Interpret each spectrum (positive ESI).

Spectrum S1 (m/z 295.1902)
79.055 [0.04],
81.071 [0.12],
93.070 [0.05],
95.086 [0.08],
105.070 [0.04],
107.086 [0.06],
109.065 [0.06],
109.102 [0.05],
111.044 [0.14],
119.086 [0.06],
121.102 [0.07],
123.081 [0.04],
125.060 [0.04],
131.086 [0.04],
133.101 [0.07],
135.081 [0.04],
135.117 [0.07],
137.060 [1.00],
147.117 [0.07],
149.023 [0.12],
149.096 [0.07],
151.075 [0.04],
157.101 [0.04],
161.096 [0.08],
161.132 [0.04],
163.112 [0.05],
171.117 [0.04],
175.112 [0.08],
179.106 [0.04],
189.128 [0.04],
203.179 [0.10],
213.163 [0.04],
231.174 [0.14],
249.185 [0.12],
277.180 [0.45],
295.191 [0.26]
Likely formula C17H26O4 ([M+H]+, ion C17H27O4+). (p = 0.84). Observed at 549 s.
Peak assignments: 81.071 C6H9+; 93.070 C7H9+; 95.086 C7H11+; 105.070 C8H9+ loss of C9H18O4; 107.086 C8H11+ loss of C9H16O4; 109.065 C7H9O+ loss of C10H18O3; 109.102 C8H13+ loss of C9H14O4; 111.044 C6H7O2+ loss of C11H20O2; 119.086 C9H11+ loss of C8H16O4; 121.102 C9H13+ loss of C8H14O4; 123.081 C8H11O+ loss of C9H16O3; 133.101 C10H13+ loss of C7H14O4; 135.081 C9H11O+ loss of C8H16O3; 135.117 C10H15+ loss of C7H12O4; 137.060 C8H9O2+ loss of C9H18O2; 147.117 C11H15+ loss of C6H12O4; 149.023 C8H5O3+ loss of C9H22O; 149.096 C10H13O+ loss of C7H14O3; 161.096 C11H13O+ loss of C6H14O3; 161.132 C12H17+ loss of C5H10O4; 163.112 C11H15O+ loss of C6H12O3; 175.112 C12H15O+ loss of C5H12O3; 179.106 C11H15O2+ loss of C6H12O2; 189.128 C13H17O+ loss of C4H10O3; 203.179 C15H23+ loss of C2H4O4; 213.163 C16H21+ loss of CH6O4; 231.174 C16H23O+ loss of CH2O2 + H2O; 249.185 C16H25O2+ loss of CH2O2; 277.180 C17H25O3+ loss of H2O; 295.191 precursor

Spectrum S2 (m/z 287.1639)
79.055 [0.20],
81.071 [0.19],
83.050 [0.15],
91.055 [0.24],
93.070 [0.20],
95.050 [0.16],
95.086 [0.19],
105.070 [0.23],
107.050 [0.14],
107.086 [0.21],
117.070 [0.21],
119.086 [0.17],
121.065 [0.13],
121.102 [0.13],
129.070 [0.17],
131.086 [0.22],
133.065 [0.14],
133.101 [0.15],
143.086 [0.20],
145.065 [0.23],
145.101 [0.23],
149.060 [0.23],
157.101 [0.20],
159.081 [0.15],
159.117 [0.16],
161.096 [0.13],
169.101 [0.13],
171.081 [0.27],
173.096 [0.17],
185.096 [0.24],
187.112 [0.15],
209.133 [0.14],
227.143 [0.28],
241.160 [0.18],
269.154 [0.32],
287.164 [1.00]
Ion formula C18H23O3+; adduct and structure open. (p = 1.00). Observed at 550 s.
Peak assignments: 79.055 C6H7+; 81.071 C6H9+; 83.050 C5H7O+; 91.055 C7H7+ loss of C11H16O3; 93.070 C7H9+ loss of C11H14O3; 95.050 C6H7O+ loss of C12H16O2; 95.086 C7H11+ loss of C11H12O3; 105.070 C8H9+ loss of C10H14O3; 107.050 C7H7O+ loss of C11H16O2; 107.086 C8H11+ loss of C10H12O3; 117.070 C9H9+ loss of C9H14O3; 119.086 C9H11+ loss of C9H12O3; 121.065 C8H9O+ loss of C10H14O2; 121.102 C9H13+ loss of C9H10O3; 129.070 C10H9+ loss of C8H14O3; 131.086 C10H11+ loss of C8H12O3; 133.065 C9H9O+ loss of C9H14O2; 133.101 C10H13+ loss of C8H10O3; 143.086 C11H11+ loss of C7H12O3; 145.065 C10H9O+ loss of C8H14O2; 145.101 C11H13+ loss of C7H10O3; 149.060 C9H9O2+ loss of C9H14O; 157.101 C12H13+ loss of C6H10O3; 159.081 C11H11O+ loss of C7H12O2; 159.117 C12H15+ loss of C6H8O3; 161.096 C11H13O+ loss of C7H10O2; 169.101 C13H13+ loss of C5H10O3; 171.081 C12H11O+ loss of C6H12O2; 173.096 C12H13O+ loss of C6H10O2; 185.096 C13H13O+ loss of C5H10O2; 187.112 C13H15O+ loss of C5H8O2; 209.133 C16H17+ loss of C2H6O3; 227.143 C16H19O+ loss of C2H4O2; 241.160 C17H21O+ loss of CH2O2; 269.154 C18H21O2+ loss of H2O; 287.164 precursor

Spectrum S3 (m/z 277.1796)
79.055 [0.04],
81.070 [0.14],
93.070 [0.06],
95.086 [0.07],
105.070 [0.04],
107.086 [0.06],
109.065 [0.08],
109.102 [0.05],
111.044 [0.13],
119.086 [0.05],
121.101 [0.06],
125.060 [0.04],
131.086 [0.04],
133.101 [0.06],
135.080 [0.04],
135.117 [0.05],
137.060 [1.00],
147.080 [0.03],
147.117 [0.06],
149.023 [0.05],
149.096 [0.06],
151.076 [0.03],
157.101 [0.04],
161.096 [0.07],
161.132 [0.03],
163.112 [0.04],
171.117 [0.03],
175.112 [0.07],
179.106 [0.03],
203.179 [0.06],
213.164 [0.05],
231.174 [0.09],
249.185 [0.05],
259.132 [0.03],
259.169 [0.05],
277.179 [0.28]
Ion formula C17H25O3+; adduct and structure open. (p = 1.00). Observed at 549 s.
Peak assignments: 79.055 C6H7+ loss of C11H18O3; 81.070 C6H9+ loss of C11H16O3; 93.070 C7H9+ loss of C10H16O3; 95.086 C7H11+ loss of C10H14O3; 105.070 C8H9+ loss of C9H16O3; 107.086 C8H11+ loss of C9H14O3; 109.065 C7H9O+ loss of C10H16O2; 109.102 C8H13+ loss of C9H12O3; 111.044 C6H7O2+ loss of C11H18O; 119.086 C9H11+ loss of C8H14O3; 121.101 C9H13+ loss of C8H12O3; 133.101 C10H13+ loss of C7H12O3; 135.117 C10H15+ loss of C7H10O3; 137.060 C8H9O2+ loss of C9H16O; 147.117 C11H15+ loss of C6H10O3; 149.023 C8H5O3+ loss of C9H20; 149.096 C10H13O+ loss of C7H12O2; 161.096 C11H13O+ loss of C6H12O2; 163.112 C11H15O+ loss of C6H10O2; 175.112 C12H15O+ loss of C5H10O2; 203.179 C15H23+ loss of C2H2O3; 213.164 C16H21+ loss of CH2O2 + H2O; 231.174 C16H23O+ loss of CH2O2; 249.185 C16H25O2+ loss of CO; 259.169 C17H23O2+ loss of H2O; 277.179 precursor

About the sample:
Source given for the study: environmental samples
Acquired on: Q Exactive
Sample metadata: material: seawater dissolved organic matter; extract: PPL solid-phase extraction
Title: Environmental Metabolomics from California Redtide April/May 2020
